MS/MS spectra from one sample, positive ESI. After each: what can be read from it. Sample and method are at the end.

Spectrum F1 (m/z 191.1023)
62.0601, 100 (C2H8NO+); 73.0283, 5 (C3H5O2+); 74.0599, 6 (C3H8NO+); 74.0963, 8 (C4H12N+); 84.0442, 37 (C4H6NO+); 105.9628, 29; 110.0124, 5; 119.0175, 8; 127.0863, 5 (C6H11N2O+ (loss of CH2O2 + H2O)); 128.0230, 12
128.0703, 40 (C6H10NO2+ (loss of CH5NO2)); 130.0496, 25 (C5H8NO3+ (loss of C2H7NO)); 134.0445, 6 (C4H8NO4+ (loss of C3H7N)); 149.9521, 8; 167.9629, 9; 173.0918, 16 (C7H13N2O3+ (loss of H2O)); 174.0546, 9; 174.0757, 59 (C7H12NO4+ (loss of NH3)); 191.1045, 17 (precursor)
Call: Likely formula C7H14N2O4 ([M+H]+, ion C7H15N2O4+). Class: Carboxylic acids and derivatives. tR 0.3 min.
Structure candidates for C7H14N2O4 [M+H]+, most likely first: n5-(2-hydroxyethyl)-l-glutamine, NC(CCC(=O)NCCO)C(=O)O 23%; 2-amino-5-(2-aminoethoxy)-5-oxopentanoic acid, NCCOC(=O)CCC(N)C(=O)O 9%; not listed 68%

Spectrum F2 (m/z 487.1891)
95.0340, 5 (C2H7O4+); 102.0912, 2 (C5H12NO+); 136.0621, 1; 196.0575, 1 (C7H11NNaO4+); 220.0576, 26 (C9H11NNaO4+); 221.0609, 1; 225.1216, 10; 277.0791, 2 (C11H14N2NaO5+); 292.1025, 6 (C11H18NO8+); 293.1099, 9 (C12H18N2NaO5+)
304.7549, 2; 307.1248, 1 (C13H20N2NaO5+); 325.1358, 7 (C13H22N2NaO6+); 346.9357, 2; 387.1729, 34 (C15H28N2NaO8+); 469.1778, 5 (C19H30N2NaO10+ (loss of H2O)); 472.1620, 4; 487.1884, 100 (precursor)
Call: Likely formula C19H32N2O11 ([M+Na]+, ion C19H32N2NaO11+). tR 0.4 min.

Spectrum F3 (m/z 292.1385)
69.0334, 9 (C4H5O+); 72.0807, 13 (C4H10N+); 83.0490, 5 (C5H7O+); 95.0853, 5 (C7H11+); 100.0755, 100 (C5H10NO+); 111.0439, 4 (C6H7O2+); 128.0703, 18 (C6H10NO2+); 129.0543, 5 (C6H9O3+); 165.0754, 6 (C6H13O5+); 229.0861, 9
257.0803, 46; 275.0907, 17
Call: Composition C12H22NO7+; not identified further. Class: Carboxylic acids and derivatives. tR 0.6 min.

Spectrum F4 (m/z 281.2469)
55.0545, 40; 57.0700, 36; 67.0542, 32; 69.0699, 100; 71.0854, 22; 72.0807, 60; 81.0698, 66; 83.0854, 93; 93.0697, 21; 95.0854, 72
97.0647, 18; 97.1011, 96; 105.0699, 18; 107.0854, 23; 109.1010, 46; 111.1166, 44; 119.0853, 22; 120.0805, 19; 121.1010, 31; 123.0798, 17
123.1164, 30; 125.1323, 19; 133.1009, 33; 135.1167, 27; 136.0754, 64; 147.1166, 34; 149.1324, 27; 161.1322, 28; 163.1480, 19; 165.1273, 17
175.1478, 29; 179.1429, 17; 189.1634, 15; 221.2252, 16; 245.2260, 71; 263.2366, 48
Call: Unknown. tR 0.6 min.

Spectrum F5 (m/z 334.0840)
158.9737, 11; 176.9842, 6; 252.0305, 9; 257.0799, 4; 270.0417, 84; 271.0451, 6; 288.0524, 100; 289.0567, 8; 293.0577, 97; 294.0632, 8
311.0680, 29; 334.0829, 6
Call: Not annotated. tR 0.7 min.

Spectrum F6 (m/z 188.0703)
57.0701, 12; 58.0653, 15; 58.0734, 6; 67.0542, 4 (C5H7+); 81.0334, 4 (C5H5O+); 81.0697, 7; 83.0853, 5; 85.0282, 5 (C4H5O2+); 88.0216, 5; 97.1010, 5
100.0755, 5; 102.0548, 6; 102.0911, 6; 103.0945, 5; 109.0281, 5 (C6H5O2+ (loss of C5H5N)); 118.0648, 14 (C8H8N+ (loss of C3H2O2)); 123.0803, 6; 125.0959, 7; 142.0318, 7; 144.0804, 18 (C10H10N+ (loss of CO2))
146.0597, 100 (C9H8NO+ (loss of C2H2O)); 147.0635, 6; 166.0287, 5; 169.0969, 13; 169.9944, 36; 170.0260, 5; 170.0598, 7 (C11H8NO+ (loss of H2O)); 188.0701, 46 (precursor)
Call: Composition C11H10NO2+; not identified further. tR 0.8 min.

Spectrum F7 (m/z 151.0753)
105.0697, 5 (C8H9+ (loss of CH2O2)); 110.0598, 47; 123.0438, 100 (C7H7O2+ (loss of C2H4)); 124.0471, 5; 151.0746, 28 (precursor)
Call: Composition C9H11O2+; not identified further. tR 1.1 min.

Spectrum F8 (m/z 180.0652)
94.0649, 100 (C6H8N+ (loss of C3H2O3)); 120.0442, 10 (C7H6NO+ (loss of C2H4O2)); 136.0755, 21 (C8H10NO+ (loss of CO2)); 138.0547, 16 (C7H8NO2+ (loss of C2H2O)); 162.0544, 14 (C9H8NO2+ (loss of H2O)); 180.0651, 76 (precursor)
Call: [M+H]+, C9H9NO3, CC(=O)Nc1ccc(C(=O)O)cc1, 4-Acetamidobenzoic acid [level 2]. Class: Benzenoids / Benzene and substituted derivatives. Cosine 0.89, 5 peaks. tR 2.0 min.

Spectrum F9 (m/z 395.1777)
69.0697, 4 (C5H9+); 85.8836, 4; 90.9767, 3; 113.0206, 22 (C3H6NaO3+); 117.8924, 3; 120.1416, 3; 123.1162, 2 (C9H15+); 170.0463, 3 (C10H6N2O+•); 224.0285, 11 (C8H9NaO6+•); 261.1566, 3 (C13H22N2NaO2+)
275.1361, 6 (C13H20N2NaO3+); 287.1357, 20 (C14H20N2NaO3+); 338.8655, 3; 395.1788, 100 (precursor)
Call: Composition C17H28N2NaO7+; not identified further. This ion alone may not settle the call. tR 2.1 min.

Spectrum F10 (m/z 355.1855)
81.0697, 4 (C6H9+); 84.0807, 16 (C5H10N+); 126.0911, 9 (C7H12NO+); 179.1544, 7 (C11H19N2+); 237.1594, 6 (C13H21N2O2+); 265.1543, 49 (C14H21N2O3+ (loss of C3H6O3)); 267.1697, 4 (C14H23N2O3+ (loss of C3H4O3)); 295.1660, 6; 327.1908, 100 (C16H27N2O5+ (loss of CO)); 328.1942, 11
355.1854, 39 (precursor)
Call: Composition C17H27N2O6+; not identified further. tR 2.1 min.

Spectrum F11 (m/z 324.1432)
56.0497, 13 (C3H6N+); 62.0601, 15 (C2H8NO+); 72.0443, 12 (C3H6NO+); 81.0698, 5 (C6H9+); 95.0854, 5 (C7H11+); 97.0647, 27 (C6H9O+); 114.0911, 100 (C6H12NO+); 193.0495, 14 (C10H9O4+); 272.0795, 7; 324.1437, 22 (precursor)
Call: Likely formula C16H21NO6 ([M+H]+, ion C16H22NO6+). tR 2.2 min.

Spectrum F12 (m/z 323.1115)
62.0601, 5; 81.0697, 6 (C6H9+); 95.0852, 5 (C7H11+); 97.1008, 4 (C7H13+); 98.0962, 17; 111.0802, 100 (C7H11O+); 119.0488, 5 (C8H7O+); 167.0333, 21 (C8H7O4+); 195.0284, 13 (C9H7O5+); 217.0493, 4 (C12H9O4+)
241.0847, 5 (C15H13O3+ (loss of CH6O4)); 269.0803, 7 (C16H13O4+ (loss of 3 H2O)); 272.0793, 13; 274.9984, 5; 287.0905, 19 (C16H15O5+ (loss of 2 H2O)); 290.0891, 4; 305.1007, 7 (C16H17O6+ (loss of H2O)); 323.1113, 5 (precursor)
Call: Likely formula C16H18O7 ([M+H]+, ion C16H19O7+). tR 2.6 min.

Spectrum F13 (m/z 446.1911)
55.0544, 7 (C4H7+); 81.0697, 8 (C6H9+); 95.0601, 3 (C5H7N2+); 95.0852, 3 (C7H11+); 97.1010, 5 (C7H13+); 99.0802, 3 (C6H11O+); 110.0710, 46 (C5H8N3+); 112.0866, 3 (C5H10N3+); 123.0801, 3 (C8H11O+); 156.0764, 42 (C6H10N3O2+)
167.0334, 39 (C8H7O4+); 168.0370, 2; 189.0544, 2 (C11H9O3+); 193.0493, 3 (C10H9O4+); 195.0284, 40 (C9H7O5+); 196.0315, 2; 273.1115, 3 (C16H17O4+); 291.1229, 2 (C16H19O5+); 400.1855, 16 (C21H26N3O5+ (loss of CH2O2)); 401.1912, 3
446.1908, 100 (precursor)
Call: Likely formula C22H27N3O7 ([M+H]+, ion C22H28N3O7+). Class: Carboxylic acids and derivatives. tR 2.6 min.

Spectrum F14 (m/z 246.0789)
86.0962, 21 (C5H12N+); 157.0678, 7 (C8H13OS+ (loss of C2H3NO3)); 186.0580, 100 (C8H12NO2S+ (loss of C2H4O2)); 187.0614, 4; 200.0736, 36 (C9H14NO2S+ (loss of CH2O2)); 205.0831, 5; 228.0684, 31 (C10H14NO3S+ (loss of H2O)); 246.0788, 36 (precursor)
Call: Likely formula C10H15NO4S ([M+H]+, ion C10H16NO4S+). tR 2.6 min.

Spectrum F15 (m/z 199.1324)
79.0540, 18 (C6H7+); 93.0696, 21 (C7H9+); 107.0853, 5 (C8H11+ (loss of C3H8O3)); 121.1009, 100 (C9H13+ (loss of C2H6O3)); 122.1042, 6; 125.0230, 10; 125.0593, 7 (C7H9O2+ (loss of C4H10O)); 131.0852, 5 (C10H11+ (loss of CH8O3)); 135.0801, 4 (C9H11O+ (loss of C2H8O2)); 139.0386, 8
139.0750, 6 (C8H11O2+ (loss of C3H8O)); 139.1114, 9 (C9H15O+ (loss of C2H4O2)); 142.0495, 8; 149.0957, 15 (C10H13O+ (loss of CH6O2)); 153.0906, 19 (C9H13O2+ (loss of C2H6O)); 154.0940, 7; 157.0491, 11; 167.1062, 14 (C10H15O2+ (loss of CH4O)); 181.0856, 13; 181.1219, 8 (C11H17O2+ (loss of H2O))
182.0889, 5; 185.1168, 7 (C10H17O3+ (loss of CH2)); 199.1326, 9 (precursor)
Call: Likely formula C11H18O3 ([M+H]+, ion C11H19O3+). tR 2.7 min.

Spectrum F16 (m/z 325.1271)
55.0545, 8 (C4H7+); 62.0602, 16; 69.0698, 19 (C5H9+); 79.0540, 12 (C6H7+); 93.0697, 31 (C7H9+); 95.0488, 8 (C6H7O+); 95.0853, 13 (C7H11+); 97.0646, 25 (C6H9O+); 109.0282, 9 (C6H5O2+); 111.0802, 35 (C7H11O+)
115.0751, 27 (C6H11O2+); 121.0645, 14 (C8H9O+); 123.0437, 13 (C7H7O2+); 139.0751, 40 (C8H11O2+); 157.0857, 14 (C8H13O3+); 161.0594, 9 (C10H9O2+); 167.0335, 56 (C8H7O4+); 177.0546, 11 (C10H9O3+); 187.0383, 12; 189.0543, 11 (C11H9O3+)
193.0491, 16 (C10H9O4+); 195.0284, 25 (C9H7O5+); 205.0492, 45 (C11H9O4+); 215.1068, 8 (C14H15O2+); 225.0908, 7 (C15H13O2+); 229.0492, 7 (C13H9O4+ (loss of C3H12O3)); 233.0441, 22; 243.1010, 30 (C15H15O3+ (loss of CH6O4)); 247.0595, 94 (C13H11O5+ (loss of C3H10O2)); 248.0630, 9
271.0957, 27 (C16H15O4+ (loss of 3 H2O)); 285.0418, 8; 289.1063, 100 (C16H17O5+ (loss of 2 H2O)); 290.1099, 10; 302.0430, 8; 307.1165, 15 (C16H19O6+ (loss of H2O))
Call: Likely formula C16H20O7 ([M+H]+, ion C16H21O7+). tR 2.8 min.

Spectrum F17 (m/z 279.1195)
67.0542, 15 (C5H7+); 69.0698, 9 (C5H9+); 81.0697, 21 (C6H9+); 86.0962, 100 (C5H12N+); 95.0853, 20 (C7H11+); 109.1010, 10; 120.0805, 38 (C8H10N+); 123.1166, 8; 149.0230, 17; 166.0858, 8
219.0661, 6; 219.0986, 24 (C9H11N6O+ (loss of C2H4O2)); 233.1145, 11 (C10H13N6O+ (loss of CH2O2)); 239.1248, 15; 261.0745, 7; 279.1194, 88 (precursor)
Call: Precursor ion composition C11H15N6O3+; no structure assigned. tR 2.8 min.

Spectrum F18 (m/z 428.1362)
67.0542, 5 (C5H7+); 79.0542, 6 (C6H7+); 81.0333, 13 (C5H5O+); 81.0697, 27 (C6H9+); 95.0853, 65 (C7H11+); 105.0697, 5 (C8H9+); 113.0418, 4 (C6H9S+); 120.9952, 29 (C3H5O3S+); 123.0438, 17 (C7H7O2+); 123.0801, 87 (C8H11O+)
124.0835, 4; 138.0216, 89 (C3H8NO3S+); 141.0906, 11 (C8H13O2+); 151.0387, 12 (C8H7O3+); 167.0334, 29 (C8H7O4+); 169.0491, 26 (C8H9O4+); 173.0957, 4 (C12H13O+); 177.0539, 7 (C10H9O3+); 189.0549, 5 (C11H9O3+); 193.0491, 45 (C10H9O4+)
195.0283, 29 (C9H7O5+); 201.1273, 8 (C14H17O+); 205.0490, 15 (C11H9O4+); 213.0915, 5 (C14H13O2+); 215.1051, 5; 221.0448, 5 (C11H9O5+); 226.0980, 7; 227.1059, 21 (C15H15O2+); 228.1096, 5; 237.1267, 5 (C17H17O+)
245.1166, 5 (C15H17O3+); 271.1333, 6 (C17H19O3+); 273.1115, 22 (C16H17O4+); 291.1219, 100 (C16H19O5+); 292.1250, 12; 300.1699, 5
Call: Likely formula C19H25NO8S ([M+H]+, ion C19H26NO8S+). Class: Macrolides and analogues. tR 2.8 min.

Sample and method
Source: Alternaria
Mass spectrometer: Q Exactive
Sample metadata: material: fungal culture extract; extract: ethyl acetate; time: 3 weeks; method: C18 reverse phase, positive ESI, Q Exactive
Project: Chemical and Genetic Fungal Diversity
